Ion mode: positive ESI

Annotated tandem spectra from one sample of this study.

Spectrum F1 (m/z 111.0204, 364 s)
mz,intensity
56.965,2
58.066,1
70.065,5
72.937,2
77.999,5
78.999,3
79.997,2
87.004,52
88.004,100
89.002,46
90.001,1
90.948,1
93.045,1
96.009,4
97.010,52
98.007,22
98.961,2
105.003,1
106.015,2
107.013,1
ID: No annotation.

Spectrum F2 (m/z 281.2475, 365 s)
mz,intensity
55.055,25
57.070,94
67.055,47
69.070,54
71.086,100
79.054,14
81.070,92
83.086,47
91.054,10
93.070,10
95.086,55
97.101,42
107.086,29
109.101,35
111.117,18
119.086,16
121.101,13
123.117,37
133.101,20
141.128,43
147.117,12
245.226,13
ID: The ion is C18H33O2+.
Assigned peaks: 55.055 C4H7+; 57.070 C4H9+; 67.055 C5H7+; 69.070 C5H9+; 71.086 C5H11+; 79.054 C6H7+; 81.070 C6H9+; 83.086 C6H11+ (C12H22O2 lost); 91.054 C7H7+ (C11H26O2 lost); 93.070 C7H9+ (C11H24O2 lost); 95.086 C7H11+ (C11H22O2 lost); 97.101 C7H13+ (C11H20O2 lost); 107.086 C8H11+ (C10H22O2 lost); 109.101 C8H13+ (C10H20O2 lost); 111.117 C8H15+ (C10H18O2 lost); 119.086 C9H11+ (C9H22O2 lost); 121.101 C9H13+ (C9H20O2 lost); 123.117 C9H15+ (C9H18O2 lost); 133.101 C10H13+ (C8H20O2 lost); 141.128 C9H17O+ (C9H16O lost); 147.117 C11H15+ (C7H18O2 lost); 245.226 C18H29+ (2 H2O lost)

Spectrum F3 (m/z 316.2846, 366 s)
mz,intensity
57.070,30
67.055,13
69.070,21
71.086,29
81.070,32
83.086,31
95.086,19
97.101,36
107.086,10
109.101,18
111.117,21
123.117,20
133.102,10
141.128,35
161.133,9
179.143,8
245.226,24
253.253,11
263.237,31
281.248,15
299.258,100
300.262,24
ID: Ion C18H38NO3+, likely [M+NH4]+ of C18H34O3; structure open. Class: Fatty Acyls.
Assigned peaks: 57.070 C4H9+; 67.055 C5H7+; 69.070 C5H9+; 71.086 C5H11+; 81.070 C6H9+; 83.086 C6H11+; 95.086 C7H11+; 97.101 C7H13+; 107.086 C8H11+; 109.101 C8H13+; 111.117 C8H15+; 123.117 C9H15+ (C9H23NO3 lost); 133.102 C10H13+ (C8H25NO3 lost); 141.128 C9H17O+ (C9H21NO2 lost); 161.133 C12H17+ (C6H21NO3 lost); 245.226 C18H29+ (H9NO3 lost); 253.253 C17H33O+ (CH5NO2 lost); 263.237 C18H31O+ (2 H2O + NH3 lost); 281.248 C18H33O2+ (H2O + NH3 lost); 299.258 C18H35O3+ (NH3 lost)
Candidates for C18H34O3 [M+NH4]+, with the chance of each: FA 18:1+1O, CCCCCCCCC1OC1CCCCCCCC(=O)O: 0.29; 10-Oxooctadecanoic acid, CCCCCCCCC(=O)CCCCCCCCC(=O)O: 0.25; 9-Oxooctadecanoic acid, CCCCCCCCCC(=O)CCCCCCCC(=O)O: 0.04; not listed: 0.42

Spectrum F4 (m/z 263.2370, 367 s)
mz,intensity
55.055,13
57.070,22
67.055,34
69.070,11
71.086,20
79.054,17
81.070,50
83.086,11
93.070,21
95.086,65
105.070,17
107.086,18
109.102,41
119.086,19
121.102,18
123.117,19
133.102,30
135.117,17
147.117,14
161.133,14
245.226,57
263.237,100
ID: The ion is C18H31O+.
Assigned peaks: 55.055 C4H7+; 57.070 C4H9+; 67.055 C5H7+ (C13H24O lost); 69.070 C5H9+ (C13H22O lost); 71.086 C5H11+ (C13H20O lost); 79.054 C6H7+ (C12H24O lost); 81.070 C6H9+ (C12H22O lost); 83.086 C6H11+ (C12H20O lost); 93.070 C7H9+ (C11H22O lost); 95.086 C7H11+ (C11H20O lost); 105.070 C8H9+ (C10H22O lost); 107.086 C8H11+ (C10H20O lost); 109.102 C8H13+ (C10H18O lost); 119.086 C9H11+ (C9H20O lost); 121.102 C9H13+ (C9H18O lost); 123.117 C9H15+ (C9H16O lost); 133.102 C10H13+ (C8H18O lost); 135.117 C10H15+ (C8H16O lost); 147.117 C11H15+ (C7H16O lost); 161.133 C12H17+ (C6H14O lost); 245.226 C18H29+ (H2O lost); 263.237 C18H31O+ (precursor)

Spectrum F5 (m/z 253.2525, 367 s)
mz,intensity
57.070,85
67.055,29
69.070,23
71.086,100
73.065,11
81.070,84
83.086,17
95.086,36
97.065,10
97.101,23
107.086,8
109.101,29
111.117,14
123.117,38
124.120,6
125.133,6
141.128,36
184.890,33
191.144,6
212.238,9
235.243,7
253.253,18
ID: The ion is C17H33O+.
Assigned peaks: 57.070 C4H9+ (C13H24O lost); 67.055 C5H7+ (C12H26O lost); 69.070 C5H9+ (C12H24O lost); 71.086 C5H11+ (C12H22O lost); 73.065 C4H9O+ (C13H24 lost); 81.070 C6H9+ (C11H24O lost); 83.086 C6H11+ (C11H22O lost); 95.086 C7H11+ (C10H22O lost); 97.065 C6H9O+ (C11H24 lost); 97.101 C7H13+ (C10H20O lost); 107.086 C8H11+ (C9H22O lost); 109.101 C8H13+ (C9H20O lost); 111.117 C8H15+ (C9H18O lost); 123.117 C9H15+ (C8H18O lost); 125.133 C9H17+ (C8H16O lost); 141.128 C9H17O+ (C8H16 lost); 235.243 C17H31+ (H2O lost); 253.253 C17H33O+ (precursor)

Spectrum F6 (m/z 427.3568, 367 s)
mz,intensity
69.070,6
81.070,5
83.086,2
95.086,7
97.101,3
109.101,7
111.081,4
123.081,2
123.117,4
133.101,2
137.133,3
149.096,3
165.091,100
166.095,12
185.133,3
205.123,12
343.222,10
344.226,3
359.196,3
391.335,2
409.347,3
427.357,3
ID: Ion formula probably C29H47O2+.
Assigned peaks: 69.070 C5H9+; 81.070 C6H9+; 95.086 C7H11+; 109.101 C8H13+; 123.117 C9H15+; 165.091 C10H13O2+; 205.123 C13H17O2+; 427.357 C29H47O2+ (precursor)

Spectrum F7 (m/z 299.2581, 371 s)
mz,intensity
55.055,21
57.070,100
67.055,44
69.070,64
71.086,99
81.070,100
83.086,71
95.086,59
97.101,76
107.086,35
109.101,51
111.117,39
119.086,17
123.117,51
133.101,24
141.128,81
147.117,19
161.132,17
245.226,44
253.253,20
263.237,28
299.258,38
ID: The ion is C18H35O3+.
Assigned peaks: 55.055 C4H7+; 57.070 C4H9+; 67.055 C5H7+; 69.070 C5H9+; 71.086 C5H11+; 81.070 C6H9+; 83.086 C6H11+; 95.086 C7H11+; 97.101 C7H13+; 107.086 C8H11+ (C10H24O3 lost); 109.101 C8H13+ (C10H22O3 lost); 111.117 C8H15+ (C10H20O3 lost); 119.086 C9H11+ (C9H24O3 lost); 123.117 C9H15+ (C9H20O3 lost); 133.101 C10H13+ (C8H22O3 lost); 141.128 C9H17O+ (C9H18O2 lost); 147.117 C11H15+ (C7H20O3 lost); 161.132 C12H17+ (C6H18O3 lost); 245.226 C18H29+ (3 H2O lost); 253.253 C17H33O+ (CH2O2 lost); 263.237 C18H31O+ (2 H2O lost); 299.258 C18H35O3+ (precursor)

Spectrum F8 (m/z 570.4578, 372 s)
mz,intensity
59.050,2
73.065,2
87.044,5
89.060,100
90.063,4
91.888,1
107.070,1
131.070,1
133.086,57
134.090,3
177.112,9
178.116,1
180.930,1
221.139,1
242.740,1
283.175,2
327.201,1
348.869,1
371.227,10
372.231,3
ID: Ion C29H64NO9+, likely [M+NH4]+ of C29H60O9; structure open.
Assigned peaks: 87.044 C4H7O2+; 89.060 C4H9O2+; 133.086 C6H13O3+; 177.112 C8H17O4+; 371.227 C16H35O9+ (C13H29N lost)
Candidates for C29H60O9 [M+NH4]+, with the chance of each: CCCCCCCCCCCC(C)OCCOCCOCCOCCOCCOCCOCCOCCO: 0.26; CCCCCCCCCCCCCOCCOCCOCCOCCOCCOCCOCCOCCO: 0.14; CCCCCCCCCCC(CC)OCCOCCOCCOCCOCCOCCOCCOCCO (in silico): 0.04; CCCCCCC(CCCCCC)OCCOCCOCCOCCOCCOCCOCCOCCO (in silico): 0.03; not listed: 0.53

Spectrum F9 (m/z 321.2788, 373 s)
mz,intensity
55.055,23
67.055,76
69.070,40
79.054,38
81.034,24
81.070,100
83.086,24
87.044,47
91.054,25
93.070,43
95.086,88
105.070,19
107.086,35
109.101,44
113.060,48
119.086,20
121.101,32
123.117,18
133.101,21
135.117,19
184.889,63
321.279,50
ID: The ion is C21H37O2+.
Assigned peaks: 55.055 C4H7+; 67.055 C5H7+; 69.070 C5H9+; 79.054 C6H7+; 81.034 C5H5O+; 81.070 C6H9+; 83.086 C6H11+; 87.044 C4H7O2+; 91.054 C7H7+; 93.070 C7H9+; 95.086 C7H11+; 105.070 C8H9+; 107.086 C8H11+; 109.101 C8H13+; 113.060 C6H9O2+; 119.086 C9H11+; 121.101 C9H13+; 123.117 C9H15+ (C12H22O2 lost); 133.101 C10H13+ (C11H24O2 lost); 135.117 C10H15+ (C11H22O2 lost); 321.279 C21H37O2+ (precursor)

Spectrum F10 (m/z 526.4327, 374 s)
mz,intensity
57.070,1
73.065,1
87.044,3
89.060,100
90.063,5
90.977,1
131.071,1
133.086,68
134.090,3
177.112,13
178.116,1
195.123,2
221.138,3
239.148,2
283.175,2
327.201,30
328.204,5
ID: Ion C27H60NO8+, likely [M+NH4]+ of C27H56O8; structure open.
Assigned peaks: 327.201 C14H31O8+ (C13H29N lost)
Candidates for C27H56O8 [M+NH4]+, with the chance of each: CCCCCCCCCCCCCOCCOCCOCCOCCOCCOCCOCCO: 0.19; CCCCCCCCCCCC(C)OCCOCCOCCOCCOCCOCCOCCO (in silico): 0.10; not listed: 0.71

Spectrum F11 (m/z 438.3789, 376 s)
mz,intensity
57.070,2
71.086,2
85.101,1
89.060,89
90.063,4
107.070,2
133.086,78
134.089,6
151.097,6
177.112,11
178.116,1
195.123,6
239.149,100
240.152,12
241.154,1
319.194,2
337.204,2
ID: Ion C23H52NO6+, likely [M+NH4]+ of C23H48O6; structure open.
Assigned peaks: 151.097 C6H15O4+; 195.123 C8H19O5+; 239.149 C10H23O6+ (C13H29N lost)
Candidates for C23H48O6 [M+NH4]+, with the chance of each: 2-[2-[2-[2-(2-tridecoxyethoxy)ethoxy]ethoxy]ethoxy]ethanol, CCCCCCCCCCCCCOCCOCCOCCOCCOCCO: 0.13; CCCCCCCCCCCC(C)OCCOCCOCCOCCOCCO (in silico): 0.08; CCCCCCCC(CCCCC)OCCOCCOCCOCCOCCO: 0.03; not listed: 0.76

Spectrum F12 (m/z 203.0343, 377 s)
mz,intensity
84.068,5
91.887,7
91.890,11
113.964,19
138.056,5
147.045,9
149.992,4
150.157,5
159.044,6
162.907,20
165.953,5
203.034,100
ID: Unassigned.
